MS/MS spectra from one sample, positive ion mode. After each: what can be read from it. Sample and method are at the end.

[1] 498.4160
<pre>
> 76.0397=100 <C2H6NO2+>
> 81.0703=13 <C6H9+>
> 83.0857=22 <C6H11+>
> 85.1015=7 <C6H13+>
> 90.0552=7 <C3H8NO2+>
> 93.0703=11 <C7H9+>
> 95.0857=14 <C7H11+>
> 97.0647=5 <C6H9O+>
> 97.1013=16 <C7H13+>
> 107.0857=11 <C8H11+>
> 109.1015=15 <C8H13+>
> 111.0808=4 <C7H11O+>
> 111.1172=10 <C8H15+>
> 121.1012=26 <C9H13+>
> 123.1168=8 <C9H15+>
> 135.1171=17 <C10H15+>
> 149.1331=6 <C11H17+>
> 171.0141=7
> 191.1796=23 <C14H23+>
> 209.1904=32 <C14H25O+>
> 246.9585=4
> 262.2526=23 <C18H32N+>
> 270.2049=4
> 284.2227=84 <C16H30NO3+>
> 302.2326=27 <C16H32NO4+>
> 312.2555=6
> 312.2887=4
> 370.4387=4
> 480.4825=6
</pre>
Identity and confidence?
Ion C29H56NO5+, likely [M+H]+ of C29H55NO5; structure open. Likely class: Carboxylic acids and derivatives. Elutes at 12.5 min.

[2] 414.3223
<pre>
> 81.0704=3
> 83.0857=2
> 84.0447=36 <C4H6NO+>
> 95.0858=4
> 98.0603=22 <C5H8NO+>
> 109.1015=3
> 116.0709=56 <C5H10NO2+>
> 144.0659=100 <C6H10NO3+>
> 158.0816=30 <C7H12NO3+>
> 159.0654=6 <C7H11O4+>
> 176.0922=65 <C7H14NO4+>
> 354.3016=3
> 379.3004=2
> 382.2984=3
> 414.3265=7 <precursor>
</pre>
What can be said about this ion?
Ion C23H44NO5+, likely [M+H]+ of C23H43NO5; structure open. Likely class: Carboxylic acids and derivatives. Elutes at 11.3 min.
Structure candidates for C23H43NO5 [M+H]+, most likely first: dimethyl 2-(hexadecanoylamino)pentanedioate, CCCCCCCCCCCCCCCC(=O)NC(CCC(=O)OC)C(=O)OC: 30%; other: 70%

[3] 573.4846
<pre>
> 76.0396=67 <C2H6NO2+>
> 81.0703=6 <C6H9+>
> 83.0859=8 <C6H11+>
> 95.0857=8 <C7H11+>
> 97.0652=2
> 97.1014=6 <C7H13+>
> 107.0856=5 <C8H11+>
> 109.1014=9 <C8H13+>
> 111.1172=2
> 121.1015=9 <C9H13+>
> 123.1169=5 <C9H15+>
> 135.1171=9 <C10H15+>
> 149.1328=9 <C11H17+>
> 163.1483=2
> 205.1949=8 <C15H25+>
> 223.2056=8 <C15H27O+>
> 252.2324=3
> 298.2383=100 <C17H32NO3+>
> 316.2487=31 <C17H34NO4+>
> 316.2849=2
</pre>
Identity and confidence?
Composition C32H65N2O6+; not identified further. Likely class: Carboxylic acids and derivatives. Elutes at 12.6 min.

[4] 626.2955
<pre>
> 95.0854=2
> 113.1325=2
> 117.0912=3
> 131.0706=2
> 237.1124=3
> 422.2426=2
> 424.2492=2
> 460.2202=2
> 461.2230=2
> 462.2274=4
> 475.2350=2
> 478.2273=2
> 479.2333=3
> 486.2372=3
> 487.2388=3
> 488.2456=7
> 502.2242=3
> 504.2488=2
> 506.2543=3
> 516.2393=3
> 520.2757=4
> 538.2832=4
> 546.2590=21 <C29H35F3N3O4+ loss of C4H4N2>
> 547.2606=18 <C30H34FN5O4+•>
> 548.2646=100 <C31H33F3N5O+ loss of C2H6O3>
> 566.2769=2
> 567.2825=2
> 574.2540=3
> 575.2569=2
> 576.2598=29 <C32H33F3N5O2+ loss of CH6O2>
> 594.2764=3
> 606.2828=6
> 608.2861=78 <C33H37F3N5O3+ loss of H2O>
> 626.2969=75 <precursor>
</pre>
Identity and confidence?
Best formula C33H38F3N5O4 as [M+H]+; not identified further. Elutes at 11.6 min.

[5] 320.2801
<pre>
> 75.0445=3
> 85.1015=5 <C6H13+>
> 103.0393=44 <C4H7O3+>
> 117.0549=100 <C5H9O3+>
> 135.0655=45 <C5H11O4+>
> 274.2537=4
> 303.2539=10 <C17H35O4+ loss of NH3>
</pre>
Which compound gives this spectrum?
Composition C17H38NO4+; not identified further. Elutes at 11.2 min.

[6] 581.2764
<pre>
> 90.0551=6 <C3H8NO2+>
> 107.0854=2
> 119.0859=2
> 121.1012=2
> 133.1012=2
> 165.0917=2
> 341.2894=2
> 420.2325=3
> 421.2433=2
> 435.2168=2
> 449.2336=7
> 463.2104=2
> 465.2278=2
> 475.2581=2
> 476.2214=15 <C30H28N4O2+•>
> 477.2657=4
> 479.2454=2
> 489.2298=3 <C31H29N4O2+ loss of C3H8O3>
> 489.3373=3
> 493.2589=2
> 503.2460=4 <C32H31N4O2+ loss of C2H6O3>
> 521.2585=7
> 537.2922=4
> 549.2504=74 <C33H33N4O4+ loss of CH4O>
> 550.2574=7
> 552.2711=2
> 553.2816=8 <C33H37N4O4+ loss of CO>
> 563.2649=3 <C34H35N4O4+ loss of H2O>
> 581.2767=100 <precursor>
</pre>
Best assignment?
Ion C34H37N4O5+, likely [M+H]+ of C34H36N4O5; structure open. Likely class: Tetrapyrroles and derivatives. Elutes at 11.6 min.
Structure candidates for C34H36N4O5 [M+H]+, most likely first: C=CC1=C(C)c2cc3nc(c4c5[nH]c(cc6[nH]c(cc1n2)C(C)C6CC)c(C)c5C(=O)OC4=O)C(CCC(=O)OC)C3C: 33%; other: 67%

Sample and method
Source given for the study: environmental samples
MS platform: Q Exactive
Material: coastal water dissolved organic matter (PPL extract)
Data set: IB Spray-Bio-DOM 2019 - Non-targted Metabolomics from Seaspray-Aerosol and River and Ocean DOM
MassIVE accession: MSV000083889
